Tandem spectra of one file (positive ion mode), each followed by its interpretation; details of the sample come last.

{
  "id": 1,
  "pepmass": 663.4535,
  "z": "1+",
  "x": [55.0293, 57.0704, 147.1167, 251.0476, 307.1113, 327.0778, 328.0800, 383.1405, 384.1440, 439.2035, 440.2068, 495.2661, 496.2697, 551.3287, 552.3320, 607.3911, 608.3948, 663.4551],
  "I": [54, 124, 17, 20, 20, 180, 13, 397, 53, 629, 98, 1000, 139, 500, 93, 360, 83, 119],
  "assignment": ["", "", "", "", "", "C18H16O4P+", "", "C22H24O4P+", "", "C26H32O4P+", "", "C30H40O4P+", "", "C34H48O4P+", "", "C38H56O4P+ (loss of C4H8)", "", "C42H64O4P+ (precursor)"]
}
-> Putatively Tris(2,4-di-tert-butylphenyl)phosphate (C42H63O4P, [M+H]+): CC(C)(C)c1cc(C(C)(C)C)ccc1OP(=O)(Oc1ccc(C(C)(C)C)cc1C(C)(C)C)Oc1ccc(C(C)(C)C)cc1C(C)(C)C. Class: Organic acids and derivatives > Organic phosphoric acids and derivatives. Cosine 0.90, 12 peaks. RT 777 s.

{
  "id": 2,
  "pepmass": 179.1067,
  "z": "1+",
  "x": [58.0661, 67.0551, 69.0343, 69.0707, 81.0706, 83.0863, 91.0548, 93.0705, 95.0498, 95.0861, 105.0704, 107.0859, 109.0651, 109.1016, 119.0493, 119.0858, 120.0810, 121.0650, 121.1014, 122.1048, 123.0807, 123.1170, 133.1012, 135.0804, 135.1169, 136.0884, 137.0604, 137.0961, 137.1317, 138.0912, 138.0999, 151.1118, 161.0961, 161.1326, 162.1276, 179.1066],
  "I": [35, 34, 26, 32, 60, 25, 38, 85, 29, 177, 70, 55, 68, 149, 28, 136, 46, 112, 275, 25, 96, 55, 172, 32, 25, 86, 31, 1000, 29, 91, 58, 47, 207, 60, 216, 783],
  "assignment": ["", "", "", "", "C6H9+ (loss of C5H6O2)", "", "", "C7H9+ (loss of C4H6O2)", "", "C7H11+ (loss of C4H4O2)", "C8H9+ (loss of C3H6O2)", "C8H11+ (loss of C3H4O2)", "C7H9O+ (loss of C4H6O)", "C8H13+ (loss of C3H2O2)", "", "C9H11+ (loss of C2H4O2)", "", "C8H9O+ (loss of C3H6O)", "", "", "", "C9H15+ (loss of C2O2)", "", "", "", "", "", "C9H13O+ (loss of C2H2O)", "", "", "", "C10H15O+ (loss of CO)", "C11H13O+ (loss of H2O)", "", "", "C11H15O2+ (precursor)"]
}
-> Ion formula C11H15O2+; adduct and structure open. Class: Organooxygen compounds. Confidence 1.00. RT 777 s.

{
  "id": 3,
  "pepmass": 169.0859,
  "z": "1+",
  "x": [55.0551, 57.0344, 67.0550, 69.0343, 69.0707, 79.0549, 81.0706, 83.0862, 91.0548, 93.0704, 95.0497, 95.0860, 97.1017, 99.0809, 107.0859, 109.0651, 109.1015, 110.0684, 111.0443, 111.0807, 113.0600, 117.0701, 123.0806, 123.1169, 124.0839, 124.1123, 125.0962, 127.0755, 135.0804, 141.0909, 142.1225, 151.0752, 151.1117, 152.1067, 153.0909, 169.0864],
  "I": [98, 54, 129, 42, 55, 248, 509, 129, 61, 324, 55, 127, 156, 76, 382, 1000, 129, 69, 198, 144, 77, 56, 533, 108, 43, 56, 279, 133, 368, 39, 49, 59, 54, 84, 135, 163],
  "assignment": ["C4H7+", "C3H5O+", "C5H7+", "C4H5O+", "C5H9+", "C6H7+ (loss of C3H6O3)", "C6H9+ (loss of C3H4O3)", "C6H11+ (loss of C3H2O3)", "C7H7+ (loss of C2H6O3)", "C7H9+ (loss of C2H4O3)", "C6H7O+ (loss of C3H6O2)", "C7H11+ (loss of C2H2O3)", "C7H13+ (loss of C2O3)", "C6H11O+ (loss of C3H2O2)", "C8H11+ (loss of CH2O3)", "C7H9O+ (loss of C2H4O2)", "", "", "C6H7O2+ (loss of C3H6O)", "C7H11O+ (loss of C2H2O2)", "C6H9O2+ (loss of C3H4O)", "", "", "", "", "", "C8H13O+ (loss of CO2)", "C7H11O2+ (loss of C2H2O)", "", "", "", "C9H11O2+ (loss of H2O)", "", "", "", "C9H13O3+ (precursor)"]
}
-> Ion formula C9H13O3+; adduct and structure open. Confidence 0.99. RT 781 s.

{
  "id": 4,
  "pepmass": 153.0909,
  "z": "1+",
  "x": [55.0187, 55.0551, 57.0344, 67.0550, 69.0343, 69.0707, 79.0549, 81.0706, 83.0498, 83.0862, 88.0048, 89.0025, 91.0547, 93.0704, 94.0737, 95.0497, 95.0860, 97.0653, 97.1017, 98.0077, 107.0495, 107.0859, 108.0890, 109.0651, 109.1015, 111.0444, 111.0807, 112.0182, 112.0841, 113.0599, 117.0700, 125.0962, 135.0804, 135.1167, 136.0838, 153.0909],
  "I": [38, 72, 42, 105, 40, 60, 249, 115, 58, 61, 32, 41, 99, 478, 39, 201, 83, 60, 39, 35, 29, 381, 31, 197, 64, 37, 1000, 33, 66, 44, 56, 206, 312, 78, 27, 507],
  "assignment": ["", "C4H7+ (loss of C5H6O2)", "C3H5O+ (loss of C6H8O)", "C5H7+ (loss of C4H6O2)", "C4H5O+ (loss of C5H8O)", "C5H9+ (loss of C4H4O2)", "C6H7+ (loss of C3H6O2)", "C6H9+ (loss of C3H4O2)", "C5H7O+ (loss of C4H6O)", "C6H11+ (loss of C3H2O2)", "", "", "C7H7+ (loss of C2H6O2)", "C7H9+ (loss of C2H4O2)", "", "C6H7O+ (loss of C3H6O)", "C7H11+ (loss of C2H2O2)", "C6H9O+ (loss of C3H4O)", "", "", "", "C8H11+ (loss of CH2O2)", "", "C7H9O+ (loss of C2H4O)", "C8H13+ (loss of CO2)", "", "C7H11O+ (loss of C2H2O)", "", "", "C6H9O2+ (loss of C3H4)", "C9H9+ (loss of 2 H2O)", "C8H13O+ (loss of CO)", "C9H11O+ (loss of H2O)", "", "", "C9H13O2+ (precursor)"]
}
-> Ion formula C9H13O2+; adduct and structure open. Confidence 1.00. RT 782 s.

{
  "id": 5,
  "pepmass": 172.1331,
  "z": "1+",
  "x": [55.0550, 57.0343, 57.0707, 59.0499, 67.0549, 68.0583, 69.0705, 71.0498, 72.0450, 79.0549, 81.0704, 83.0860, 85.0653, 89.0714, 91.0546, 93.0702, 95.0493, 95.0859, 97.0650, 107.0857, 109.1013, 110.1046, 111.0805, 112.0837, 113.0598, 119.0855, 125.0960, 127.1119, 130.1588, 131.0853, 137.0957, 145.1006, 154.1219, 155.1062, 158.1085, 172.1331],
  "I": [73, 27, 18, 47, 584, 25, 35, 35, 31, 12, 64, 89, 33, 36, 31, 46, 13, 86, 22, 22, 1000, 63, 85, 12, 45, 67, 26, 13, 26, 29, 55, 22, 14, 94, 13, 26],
  "assignment": ["C4H7+", "", "", "C3H7O+", "C5H7+", "", "", "", "", "", "C6H9+ (loss of C3H9NO2)", "C6H11+ (loss of C3H7NO2)", "", "", "", "C7H9+ (loss of C2H9NO2)", "", "C7H11+ (loss of C2H7NO2)", "", "", "C8H13+ (loss of CH5NO2)", "", "C7H11O+ (loss of C2H7NO)", "", "C6H9O2+ (loss of C3H9N)", "C9H11+ (loss of 2 H2O + NH3)", "", "", "", "", "C9H13O+ (loss of H2O + NH3)", "", "", "C9H15O2+ (loss of NH3)", "", "C9H18NO2+ (precursor)"]
}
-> Ion formula C9H18NO2+; adduct and structure open. Confidence 1.00. RT 783 s.

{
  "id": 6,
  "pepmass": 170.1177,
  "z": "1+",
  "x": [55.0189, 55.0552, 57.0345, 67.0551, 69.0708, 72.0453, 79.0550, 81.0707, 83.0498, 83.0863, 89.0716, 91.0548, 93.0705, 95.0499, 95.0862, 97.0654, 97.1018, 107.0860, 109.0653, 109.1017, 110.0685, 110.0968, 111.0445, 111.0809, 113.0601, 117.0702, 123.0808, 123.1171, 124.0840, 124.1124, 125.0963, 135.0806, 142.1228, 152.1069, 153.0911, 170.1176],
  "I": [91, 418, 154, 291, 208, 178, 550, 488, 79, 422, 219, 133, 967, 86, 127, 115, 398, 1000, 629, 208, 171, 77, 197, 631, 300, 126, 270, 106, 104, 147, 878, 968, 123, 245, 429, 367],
  "assignment": ["C3H3O+", "C4H7+", "C3H5O+", "C5H7+", "C5H9+", "C3H6NO+ (loss of C6H10O)", "C6H7+ (loss of C3H9NO2)", "C6H9+ (loss of C3H7NO2)", "C5H7O+ (loss of C4H9NO)", "C6H11+ (loss of C3H5NO2)", "", "C7H7+ (loss of C2H9NO2)", "C7H9+ (loss of C2H7NO2)", "C6H7O+ (loss of C3H9NO)", "C7H11+ (loss of C2H5NO2)", "C6H9O+ (loss of C3H7NO)", "C7H13+ (loss of C2H3NO2)", "C8H11+ (loss of CH5NO2)", "C7H9O+ (loss of C2H7NO)", "C8H13+ (loss of CH3NO2)", "", "C7H12N+ (loss of C2H4O2)", "C6H7O2+ (loss of C3H9N)", "C7H11O+ (loss of C2H5NO)", "C6H9O2+ (loss of C3H7N)", "C9H9+ (loss of 2 H2O + NH3)", "", "", "", "C8H14N+ (loss of CH2O2)", "C8H13O+ (loss of CH3NO)", "C9H11O+ (loss of H2O + NH3)", "C8H16NO+ (loss of CO)", "C9H14NO+ (loss of H2O)", "C9H13O2+ (loss of NH3)", "C9H16NO2+ (precursor)"]
}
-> Ion formula C9H16NO2+; adduct and structure open. Confidence 1.00. RT 784 s.

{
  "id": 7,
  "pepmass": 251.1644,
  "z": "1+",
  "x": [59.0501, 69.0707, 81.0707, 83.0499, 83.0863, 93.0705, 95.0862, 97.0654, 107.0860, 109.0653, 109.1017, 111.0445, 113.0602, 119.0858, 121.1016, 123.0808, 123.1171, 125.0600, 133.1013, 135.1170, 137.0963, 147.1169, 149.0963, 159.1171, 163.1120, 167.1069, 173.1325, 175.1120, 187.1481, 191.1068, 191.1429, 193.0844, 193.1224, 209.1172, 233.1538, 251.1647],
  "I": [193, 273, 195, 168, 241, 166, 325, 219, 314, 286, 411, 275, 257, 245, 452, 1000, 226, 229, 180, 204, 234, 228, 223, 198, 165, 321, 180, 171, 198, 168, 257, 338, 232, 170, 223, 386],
  "assignment": ["", "C5H9+", "C6H9+", "C5H7O+", "C6H11+", "C7H9+", "C7H11+", "C6H9O+", "C8H11+", "C7H9O+", "C8H13+", "C6H7O2+", "C6H9O2+", "C9H11+", "", "", "C9H15+", "C7H9O2+", "", "C10H15+", "C9H13O+", "C11H15+", "C10H13O+", "C12H15+ (loss of C3H8O3)", "C11H15O+ (loss of C4H8O2)", "C10H15O2+ (loss of C5H8O)", "C13H17+ (loss of C2H6O3)", "", "", "C12H15O2+ (loss of C3H8O)", "", "", "C12H17O2+ (loss of C3H6O)", "C12H17O3+ (loss of C3H6)", "C15H21O2+ (loss of H2O)", "C15H23O3+ (precursor)"]
}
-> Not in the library, but it fragments like Nootkatone (C=C(C)C1CCC2=CC(=O)CC(C)C2(C)C1) offset by +31.9898 = +O2. That gives C15H22O3 ([M+H]+). The scaffold is a hypothesis. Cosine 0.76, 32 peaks. RT 785 s.

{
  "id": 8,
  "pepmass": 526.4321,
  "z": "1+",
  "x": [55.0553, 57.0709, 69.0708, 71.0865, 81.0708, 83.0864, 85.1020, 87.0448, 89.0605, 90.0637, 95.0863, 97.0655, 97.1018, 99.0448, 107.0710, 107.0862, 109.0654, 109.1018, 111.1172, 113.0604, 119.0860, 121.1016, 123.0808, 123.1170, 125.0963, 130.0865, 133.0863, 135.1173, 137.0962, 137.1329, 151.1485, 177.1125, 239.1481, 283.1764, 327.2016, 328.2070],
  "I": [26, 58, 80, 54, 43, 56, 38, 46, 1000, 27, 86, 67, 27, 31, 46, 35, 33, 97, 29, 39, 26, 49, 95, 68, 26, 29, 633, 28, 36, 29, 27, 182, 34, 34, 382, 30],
  "assignment": ["", "C4H9+", "C5H9+", "C5H11+", "C6H9+", "C6H11+", "", "C4H7O2+", "", "", "C7H11+", "C6H9O+", "", "", "C4H11O3+", "", "", "C8H13+", "", "", "", "", "", "C9H15+", "", "", "", "", "", "", "", "", "", "", "C14H31O8+", ""]
}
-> C27H60NO8+; most likely C27H56O8 as [M+NH4]+. No structure assigned. Class: Organooxygen compounds. Confidence 0.94. RT 785 s.
Structure candidates for C27H56O8 [M+NH4]+, most likely first: 19% CCCCCCCCCCCCCOCCOCCOCCOCCOCCOCCOCCO; 10% CCCCCCCCCCCC(C)OCCOCCOCCOCCOCCOCCOCCO (in silico); 71% other

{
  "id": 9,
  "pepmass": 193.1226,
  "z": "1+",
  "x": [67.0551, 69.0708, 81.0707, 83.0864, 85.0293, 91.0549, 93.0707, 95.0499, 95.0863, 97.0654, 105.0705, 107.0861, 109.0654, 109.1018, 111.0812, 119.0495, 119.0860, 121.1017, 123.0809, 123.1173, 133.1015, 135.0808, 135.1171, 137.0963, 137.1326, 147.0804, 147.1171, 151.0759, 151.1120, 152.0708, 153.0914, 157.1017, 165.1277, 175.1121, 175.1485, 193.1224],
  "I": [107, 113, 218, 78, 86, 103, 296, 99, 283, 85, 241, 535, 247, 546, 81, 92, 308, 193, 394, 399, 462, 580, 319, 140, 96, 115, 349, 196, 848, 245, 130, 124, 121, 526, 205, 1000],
  "assignment": ["C5H7+", "C5H9+", "C6H9+", "C6H11+", "C4H5O2+", "C7H7+", "C7H9+", "C6H7O+ (loss of C6H10O)", "C7H11+ (loss of C5H6O2)", "C6H9O+ (loss of C6H8O)", "C8H9+ (loss of C4H8O2)", "C8H11+ (loss of C4H6O2)", "C7H9O+ (loss of C5H8O)", "C8H13+ (loss of C4H4O2)", "C7H11O+ (loss of C5H6O)", "C8H7O+ (loss of C4H10O)", "C9H11+ (loss of C3H6O2)", "", "", "C9H15+ (loss of C3H2O2)", "", "C9H11O+ (loss of C3H6O)", "C10H15+ (loss of C2H2O2)", "C9H13O+ (loss of C3H4O)", "C10H17+ (loss of C2O2)", "C10H11O+ (loss of C2H6O)", "C11H15+ (loss of CH2O2)", "C9H11O2+ (loss of C3H6)", "C10H15O+ (loss of C2H2O)", "", "C9H13O2+ (loss of C3H4)", "C12H13+ (loss of 2 H2O)", "C11H17O+ (loss of CO)", "C12H15O+ (loss of H2O)", "", "C12H17O2+ (precursor)"]
}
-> Ion formula C12H17O2+; adduct and structure open. Confidence 1.00. RT 785 s.

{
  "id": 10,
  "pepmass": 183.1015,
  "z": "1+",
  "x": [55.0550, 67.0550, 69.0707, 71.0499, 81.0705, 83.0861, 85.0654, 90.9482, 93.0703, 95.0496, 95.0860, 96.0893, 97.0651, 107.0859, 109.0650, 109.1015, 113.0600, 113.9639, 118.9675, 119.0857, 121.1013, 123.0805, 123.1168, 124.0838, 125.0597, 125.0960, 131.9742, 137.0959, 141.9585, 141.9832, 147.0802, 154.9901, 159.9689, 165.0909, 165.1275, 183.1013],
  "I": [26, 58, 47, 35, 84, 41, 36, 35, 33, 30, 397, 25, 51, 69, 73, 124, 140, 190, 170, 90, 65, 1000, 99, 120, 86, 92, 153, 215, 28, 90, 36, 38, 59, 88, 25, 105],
  "assignment": ["", "C5H7+", "C5H9+", "", "C6H9+", "C6H11+", "", "", "", "", "C7H11+ (loss of C3H4O3)", "", "C6H9O+ (loss of C4H6O2)", "C8H11+ (loss of C2H4O3)", "C7H9O+ (loss of C3H6O2)", "C8H13+ (loss of C2H2O3)", "C6H9O2+ (loss of C4H6O)", "", "", "C9H11+ (loss of CH2O2 + H2O)", "", "", "", "", "C7H9O2+ (loss of C3H6O)", "C8H13O+ (loss of C2H2O2)", "", "C9H13O+ (loss of CH2O2)", "", "", "", "", "", "C10H13O2+ (loss of H2O)", "", "C10H15O3+ (precursor)"]
}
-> C10H15O3+; most likely C10H14O3 as [M+H]+. No structure assigned. Confidence 0.84. RT 787 s.

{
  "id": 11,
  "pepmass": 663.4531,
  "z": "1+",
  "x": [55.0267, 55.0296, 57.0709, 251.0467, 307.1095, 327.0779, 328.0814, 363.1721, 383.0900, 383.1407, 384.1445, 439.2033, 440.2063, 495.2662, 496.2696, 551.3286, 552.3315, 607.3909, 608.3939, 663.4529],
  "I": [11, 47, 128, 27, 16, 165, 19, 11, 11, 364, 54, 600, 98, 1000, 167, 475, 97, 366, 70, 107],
  "assignment": ["", "", "", "", "", "C18H16O4P+", "", "", "", "C22H24O4P+", "", "C26H32O4P+", "", "C30H40O4P+", "", "C34H48O4P+", "", "C38H56O4P+ (loss of C4H8)", "", "C42H64O4P+ (precursor)"]
}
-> Tris(2,4-di-tert-butylphenyl)phosphate, C42H63O4P, [M+H]+, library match (level 2). SMILES CC(C)(C)c1ccc(OP(=O)(Oc2ccc(C(C)(C)C)cc2C(C)(C)C)Oc2ccc(C(C)(C)C)cc2C(C)(C)C)c(C(C)(C)C)c1. Belongs to Organic acids and derivatives / Organic phosphoric acids and derivatives. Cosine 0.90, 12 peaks. RT 789 s.

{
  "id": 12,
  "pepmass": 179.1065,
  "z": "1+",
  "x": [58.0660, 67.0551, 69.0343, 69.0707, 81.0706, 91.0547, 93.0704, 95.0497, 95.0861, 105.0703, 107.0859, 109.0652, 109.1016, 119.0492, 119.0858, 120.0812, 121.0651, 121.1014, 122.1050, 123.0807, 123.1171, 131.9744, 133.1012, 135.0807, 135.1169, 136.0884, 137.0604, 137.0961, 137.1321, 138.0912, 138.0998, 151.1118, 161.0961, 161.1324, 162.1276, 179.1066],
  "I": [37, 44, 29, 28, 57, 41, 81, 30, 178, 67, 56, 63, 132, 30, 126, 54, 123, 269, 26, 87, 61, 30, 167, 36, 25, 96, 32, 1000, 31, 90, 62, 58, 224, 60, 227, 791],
  "assignment": ["", "C5H7+", "", "", "C6H9+ (loss of C5H6O2)", "C7H7+ (loss of C4H8O2)", "C7H9+ (loss of C4H6O2)", "", "C7H11+ (loss of C4H4O2)", "C8H9+ (loss of C3H6O2)", "C8H11+ (loss of C3H4O2)", "C7H9O+ (loss of C4H6O)", "C8H13+ (loss of C3H2O2)", "", "C9H11+ (loss of C2H4O2)", "", "C8H9O+ (loss of C3H6O)", "", "", "", "C9H15+ (loss of C2O2)", "", "", "", "", "", "", "C9H13O+ (loss of C2H2O)", "", "", "", "C10H15O+ (loss of CO)", "C11H13O+ (loss of H2O)", "", "", "C11H15O2+ (precursor)"]
}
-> Ion formula C11H15O2+; adduct and structure open. Confidence 1.00. RT 789 s.

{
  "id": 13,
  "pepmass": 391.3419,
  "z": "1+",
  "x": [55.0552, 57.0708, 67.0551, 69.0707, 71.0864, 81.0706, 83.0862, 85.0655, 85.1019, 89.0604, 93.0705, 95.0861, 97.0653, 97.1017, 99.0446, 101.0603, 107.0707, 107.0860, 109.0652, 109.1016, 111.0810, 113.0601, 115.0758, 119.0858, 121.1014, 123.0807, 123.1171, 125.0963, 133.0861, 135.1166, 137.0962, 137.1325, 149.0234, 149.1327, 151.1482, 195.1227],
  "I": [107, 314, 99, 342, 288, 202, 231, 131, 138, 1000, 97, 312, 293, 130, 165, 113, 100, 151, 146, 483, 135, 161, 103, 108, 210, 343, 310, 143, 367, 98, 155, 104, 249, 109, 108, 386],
  "assignment": ["C4H7+", "C4H9+", "C5H7+", "C5H9+", "C5H11+", "C6H9+", "C6H11+", "C5H9O+", "C6H13+", "", "C7H9+", "C7H11+", "C6H9O+", "C7H13+", "C5H7O2+", "C5H9O2+", "C4H11O3+", "C8H11+", "C7H9O+", "C8H13+", "C7H11O+", "C6H9O2+", "C6H11O2+", "C9H11+", "", "", "C9H15+", "C8H13O+", "", "C10H15+", "C9H13O+", "C10H17+", "", "C11H17+", "C11H19+", "C8H19O5+"]
}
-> C22H47O5+; most likely C22H46O5 as [M+H]+. No structure assigned. Confidence 0.96. RT 789 s.
Structure candidates for C22H46O5 [M+H]+, most likely first: 27% 2-[2-[2-(2-tetradecoxyethoxy)ethoxy]ethoxy]ethanol, CCCCCCCCCCCCCCOCCOCCOCCOCCO; 73% other

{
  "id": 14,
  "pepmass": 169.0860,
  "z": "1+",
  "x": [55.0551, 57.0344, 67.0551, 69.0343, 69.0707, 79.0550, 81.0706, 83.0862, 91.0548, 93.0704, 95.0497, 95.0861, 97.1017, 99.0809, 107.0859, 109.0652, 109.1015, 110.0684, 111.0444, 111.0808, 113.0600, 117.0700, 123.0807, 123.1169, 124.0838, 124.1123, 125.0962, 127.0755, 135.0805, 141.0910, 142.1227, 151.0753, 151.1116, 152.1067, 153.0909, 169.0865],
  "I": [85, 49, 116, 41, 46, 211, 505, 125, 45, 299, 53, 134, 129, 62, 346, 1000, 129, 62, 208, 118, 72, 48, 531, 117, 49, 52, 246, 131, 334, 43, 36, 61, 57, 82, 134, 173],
  "assignment": ["C4H7+", "C3H5O+", "C5H7+", "C4H5O+", "C5H9+", "C6H7+ (loss of C3H6O3)", "C6H9+ (loss of C3H4O3)", "C6H11+ (loss of C3H2O3)", "C7H7+ (loss of C2H6O3)", "C7H9+ (loss of C2H4O3)", "C6H7O+ (loss of C3H6O2)", "C7H11+ (loss of C2H2O3)", "C7H13+ (loss of C2O3)", "C6H11O+ (loss of C3H2O2)", "C8H11+ (loss of CH2O3)", "C7H9O+ (loss of C2H4O2)", "", "", "C6H7O2+ (loss of C3H6O)", "C7H11O+ (loss of C2H2O2)", "C6H9O2+ (loss of C3H4O)", "", "", "", "", "", "C8H13O+ (loss of CO2)", "C7H11O2+ (loss of C2H2O)", "", "C8H13O2+ (loss of CO)", "", "C9H11O2+ (loss of H2O)", "", "", "", "C9H13O3+ (precursor)"]
}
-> Ion formula C9H13O3+; adduct and structure open. Confidence 0.99. RT 792 s.

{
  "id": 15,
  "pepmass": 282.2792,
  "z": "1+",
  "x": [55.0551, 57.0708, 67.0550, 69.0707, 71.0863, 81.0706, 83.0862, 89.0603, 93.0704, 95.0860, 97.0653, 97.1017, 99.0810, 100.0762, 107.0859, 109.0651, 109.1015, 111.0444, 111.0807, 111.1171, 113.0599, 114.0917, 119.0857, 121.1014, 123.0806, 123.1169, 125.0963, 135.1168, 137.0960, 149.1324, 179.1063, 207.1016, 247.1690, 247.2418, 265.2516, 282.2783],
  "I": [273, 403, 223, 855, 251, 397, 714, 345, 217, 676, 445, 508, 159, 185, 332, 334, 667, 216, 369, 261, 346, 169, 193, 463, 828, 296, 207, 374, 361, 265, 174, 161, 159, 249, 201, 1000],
  "assignment": ["C4H7+", "C4H9+", "C5H7+", "C5H9+", "C5H11+", "C6H9+", "C6H11+", "", "C7H9+", "C7H11+", "C6H9O+", "C7H13+", "", "C5H10NO+", "C8H11+", "", "C8H13+", "", "C7H11O+", "C8H15+", "", "C6H12NO+", "", "", "", "C9H15+", "C8H13O+", "C10H15+", "", "C11H17+", "", "", "", "C18H31+ (loss of H2O + NH3)", "", "C18H36NO+ (precursor)"]
}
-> Tentative: FA 18:1 amide (C18H35NO, [M+H]+). The chain is known only by its carbons and double bonds. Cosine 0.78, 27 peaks. RT 792 s.

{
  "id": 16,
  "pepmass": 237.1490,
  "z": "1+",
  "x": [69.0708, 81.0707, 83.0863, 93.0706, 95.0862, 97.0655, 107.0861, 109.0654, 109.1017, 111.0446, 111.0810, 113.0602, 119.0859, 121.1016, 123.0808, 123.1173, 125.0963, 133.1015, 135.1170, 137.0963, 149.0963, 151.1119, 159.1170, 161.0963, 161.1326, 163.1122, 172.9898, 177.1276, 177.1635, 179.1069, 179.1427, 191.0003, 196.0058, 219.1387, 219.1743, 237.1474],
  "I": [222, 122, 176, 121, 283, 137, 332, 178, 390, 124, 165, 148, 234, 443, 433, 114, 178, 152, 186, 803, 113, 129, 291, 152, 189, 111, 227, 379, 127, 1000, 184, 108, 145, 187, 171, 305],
  "assignment": ["C5H9+", "C6H9+", "C6H11+", "C7H9+", "C7H11+", "C6H9O+", "C8H11+", "C7H9O+", "C8H13+", "C6H7O2+", "C7H11O+", "C6H9O2+", "C9H11+", "", "", "C9H15+", "C8H13O+", "", "C10H15+", "C9H13O+", "C10H13O+ (loss of C4H8O2)", "C10H15O+ (loss of C4H6O2)", "C12H15+ (loss of C2H6O3)", "C11H13O+ (loss of C3H8O2)", "C12H17+ (loss of C2H4O3)", "C11H15O+ (loss of C3H6O2)", "", "C12H17O+ (loss of C2H4O2)", "", "C11H15O2+ (loss of C3H6O)", "C12H19O+ (loss of C2H2O2)", "", "", "C14H19O2+ (loss of H2O)", "", "C14H21O3+ (precursor)"]
}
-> Ion formula C14H21O3+; adduct and structure open. Confidence 1.00. RT 793 s.
Structure candidates for C14H20O3 [M+H]+, most likely first: 19% CC(=O)C=C(C)C12OOC(C=C1C)CC2(C)C; 5% CC(=O)C=C(C)C12OC1(C)C1OC1CC2(C)C; 76% other

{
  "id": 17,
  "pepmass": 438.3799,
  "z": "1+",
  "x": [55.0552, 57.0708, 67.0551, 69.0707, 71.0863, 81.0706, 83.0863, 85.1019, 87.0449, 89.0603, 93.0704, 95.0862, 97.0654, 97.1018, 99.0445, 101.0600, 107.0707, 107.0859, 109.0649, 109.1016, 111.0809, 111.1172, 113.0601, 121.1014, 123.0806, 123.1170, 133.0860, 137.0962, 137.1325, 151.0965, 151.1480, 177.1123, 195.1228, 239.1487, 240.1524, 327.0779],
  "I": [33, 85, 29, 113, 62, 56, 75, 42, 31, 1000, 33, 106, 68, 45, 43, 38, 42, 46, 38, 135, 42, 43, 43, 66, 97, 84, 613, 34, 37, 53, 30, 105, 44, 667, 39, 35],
  "assignment": ["", "C4H9+", "", "C5H9+", "C5H11+", "C6H9+", "C6H11+", "C6H13+", "", "", "", "C7H11+", "C6H9O+", "C7H13+", "C5H7O2+", "", "C4H11O3+", "C8H11+", "", "C8H13+", "C7H11O+", "C8H15+", "C6H9O2+", "", "", "C9H15+", "", "", "", "C6H15O4+", "", "", "C8H19O5+", "C10H23O6+", "", ""]
}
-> C23H52NO6+; most likely C23H48O6 as [M+NH4]+. No structure assigned. Class: Organooxygen compounds. Confidence 0.90. RT 794 s.
Structure candidates for C23H48O6 [M+NH4]+, most likely first: 30% 2-[2-[2-[2-(2-tridecoxyethoxy)ethoxy]ethoxy]ethoxy]ethanol, CCCCCCCCCCCCCOCCOCCOCCOCCOCCO; 70% other

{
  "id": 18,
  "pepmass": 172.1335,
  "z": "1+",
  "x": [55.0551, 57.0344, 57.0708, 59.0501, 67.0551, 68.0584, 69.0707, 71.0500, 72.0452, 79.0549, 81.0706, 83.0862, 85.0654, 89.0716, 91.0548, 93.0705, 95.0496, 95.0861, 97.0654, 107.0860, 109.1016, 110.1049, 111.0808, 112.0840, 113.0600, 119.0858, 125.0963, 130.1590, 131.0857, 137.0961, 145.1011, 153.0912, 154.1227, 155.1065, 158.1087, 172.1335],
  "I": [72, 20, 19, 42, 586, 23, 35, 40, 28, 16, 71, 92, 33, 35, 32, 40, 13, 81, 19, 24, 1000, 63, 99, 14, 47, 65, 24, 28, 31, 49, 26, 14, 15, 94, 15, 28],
  "assignment": ["C4H7+", "", "", "C3H7O+", "C5H7+", "", "", "C4H7O+", "", "", "C6H9+ (loss of C3H9NO2)", "C6H11+ (loss of C3H7NO2)", "", "", "", "C7H9+ (loss of C2H9NO2)", "", "C7H11+ (loss of C2H7NO2)", "", "", "C8H13+ (loss of CH5NO2)", "", "C7H11O+ (loss of C2H7NO)", "", "C6H9O2+ (loss of C3H9N)", "C9H11+ (loss of 2 H2O + NH3)", "", "", "", "C9H13O+ (loss of H2O + NH3)", "", "", "", "C9H15O2+ (loss of NH3)", "", "C9H18NO2+ (precursor)"]
}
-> Ion formula C9H18NO2+; adduct and structure open. Confidence 1.00. RT 795 s.

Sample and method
Listed for the study as a whole: Synechococcus, environmental samples
MS platform: Q Exactive
This injection: method: Pos mode, MS2
Data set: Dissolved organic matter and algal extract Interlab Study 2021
